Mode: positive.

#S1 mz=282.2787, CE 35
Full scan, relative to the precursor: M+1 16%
94.9238 7
97.0556 4
109.1088 5
111.0061 6
121.0891 3
123.0954 5
125.1300 3
135.0573 5
137.1264 3
142.0597 4
149.1860 10
151.0418 5
156.1360 4
163.1316 9
170.1636 3
177.1559 7
184.1914 5
191.1976 5
198.1331 6
226.2173 6 = C14H28NO+ loss of C4H8
247.2415 100 = C18H31+ loss of H2O + NH3
265.2536 93 = C18H33O+ loss of NH3
Which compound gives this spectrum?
Ion formula C18H36NO+; adduct and structure open. Likely class: Fatty Acyls. RT 5457 s.

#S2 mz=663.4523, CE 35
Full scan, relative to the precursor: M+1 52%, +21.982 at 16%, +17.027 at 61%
495.3559 4
551.3520 40 = C31H44FN6O2+
552.3643 17
607.4207 100 = C37H51N8+ loss of H5FO2
608.4448 37 = C35H55FN7O+ loss of C2HNO
What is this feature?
Level 4: C37H56FN8O2+. RT 5482 s.

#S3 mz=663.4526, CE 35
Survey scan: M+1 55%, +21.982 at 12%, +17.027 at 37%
495.3686 5 = C30H47N4O2+
496.3846 5
551.3364 42 = C30H42FN7O2+•
552.3892 42 = C30H48N8O2+•
607.4127 100 = C35H52FN6O2+ loss of C2H4N2
608.3850 85
646.5526 5
Identity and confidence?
The ion is best explained as C37H56FN8O2+. RT 5841 s.

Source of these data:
Mass spectrometer: LTQ-FT (Thermo Fisher Scientific)
Sample: a blank or control run
Study: LC-MS analysis of parsley
